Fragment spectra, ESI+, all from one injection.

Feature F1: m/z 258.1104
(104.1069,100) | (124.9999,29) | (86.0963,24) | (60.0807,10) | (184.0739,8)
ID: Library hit: Glycero-3-phosphocholine; C8H20NO6P; [M+H]+; C[N+](C)(C)CCOP(=O)([O-])OCC(O)CO. Retention 0.8 min.
Peak formulas, by exact mass: 60.0807 C3H10N+ | 86.0963 C5H12N+ | 104.1069 C5H14NO+ | 124.9999 C2H6O4P+ | 184.0739 C5H15NO4P+ (loss of C3H6O2)

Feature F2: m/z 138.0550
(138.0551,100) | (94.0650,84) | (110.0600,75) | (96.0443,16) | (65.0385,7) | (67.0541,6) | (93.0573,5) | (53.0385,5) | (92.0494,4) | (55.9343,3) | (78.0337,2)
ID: The ion is C7H8NO2+. Confidence 1.00. Retention 0.8 min.
Peak formulas, by exact mass: 53.0385 C4H5+ (loss of C3H3NO2) | 65.0385 C5H5+ (loss of C2H3NO2) | 67.0541 C5H7+ (loss of C2HNO2) | 92.0494 C6H6N+ (loss of CH2O2) | 94.0650 C6H8N+ (loss of CO2) | 96.0443 C5H6NO+ (loss of C2H2O) | 110.0600 C6H8NO+ (loss of CO) | 138.0551 C7H8NO2+ (precursor)

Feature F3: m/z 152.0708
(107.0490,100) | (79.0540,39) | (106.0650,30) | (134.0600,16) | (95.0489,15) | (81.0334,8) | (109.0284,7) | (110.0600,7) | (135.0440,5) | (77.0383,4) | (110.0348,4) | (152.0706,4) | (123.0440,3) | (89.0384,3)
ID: The ion is C8H10NO2+. Confidence 1.00. Retention 0.8 min.
Structure candidates for C8H11NO3 [M+H-H2O]+, most likely first: Norepinephrine, NCC(O)c1ccc(O)c(O)c1 0.35 | 2-(2-amino-1-hydroxyethyl)benzene-1,4-diol, NCC(O)c1cc(O)ccc1O 0.03 | none of these 0.62
Peak formulas, by exact mass: 77.0383 C6H5+ (loss of C2H5NO2) | 79.0540 C6H7+ (loss of C2H3NO2) | 81.0334 C5H5O+ (loss of C3H5NO) | 95.0489 C6H7O+ (loss of C2H3NO) | 106.0650 C7H8N+ (loss of CH2O2) | 107.0490 C7H7O+ (loss of CH3NO) | 109.0284 C6H5O2+ (loss of C2H5N) | 110.0600 C6H8NO+ (loss of C2H2O) | 134.0600 C8H8NO+ (loss of H2O) | 135.0440 C8H7O2+ (loss of NH3) | 152.0706 C8H10NO2+ (precursor)

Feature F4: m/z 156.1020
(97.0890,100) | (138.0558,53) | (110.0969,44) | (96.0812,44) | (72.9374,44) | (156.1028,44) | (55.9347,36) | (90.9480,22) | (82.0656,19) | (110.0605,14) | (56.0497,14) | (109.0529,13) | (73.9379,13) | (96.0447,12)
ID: The ion is C8H14NO2+. Confidence 0.99. Retention 0.9 min.
Peak formulas, by exact mass: 56.0497 C3H6N+ | 82.0656 C5H8N+ (loss of C3H6O2) | 96.0447 C5H6NO+ (loss of C3H8O) | 96.0812 C6H10N+ (loss of C2H4O2) | 109.0529 C6H7NO+• | 110.0605 C6H8NO+ (loss of C2H6O) | 110.0969 C7H12N+ (loss of CH2O2) | 156.1028 C8H14NO2+ (precursor)

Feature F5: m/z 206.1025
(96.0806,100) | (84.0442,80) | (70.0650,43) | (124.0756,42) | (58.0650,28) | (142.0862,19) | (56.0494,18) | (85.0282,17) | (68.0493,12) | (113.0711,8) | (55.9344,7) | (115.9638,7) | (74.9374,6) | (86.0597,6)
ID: C8H16NO5+; most likely C8H15NO5 as [M+H]+. No structure assigned. Confidence 0.98. Retention 0.9 min.
Structure candidates for C8H15NO5 [M+H]+, most likely first: 2-(2-hydroxypropylamino)pentanedioic acid, CC(O)CNC(CCC(=O)O)C(=O)O 0.18 | none of these 0.82
Peak formulas, by exact mass: 56.0494 C3H6N+ | 58.0650 C3H8N+ | 68.0493 C4H6N+ | 70.0650 C4H8N+ | 84.0442 C4H6NO+ | 85.0282 C4H5O2+ | 86.0597 C4H8NO+ | 96.0806 C6H10N+ | 124.0756 C7H10NO+ (loss of CH6O4) | 142.0862 C7H12NO2+ (loss of CH2O2 + H2O)

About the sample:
Organism: Piper
MS platform: Orbitrap ID-X
Preparation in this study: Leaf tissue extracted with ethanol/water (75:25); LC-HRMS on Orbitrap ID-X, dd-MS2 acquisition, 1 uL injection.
Material: leaf
Extract: ethanol/water 75:25
Method: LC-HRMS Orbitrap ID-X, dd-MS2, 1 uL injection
Dataset: Piper Plants LC-HRMS Screening
Repository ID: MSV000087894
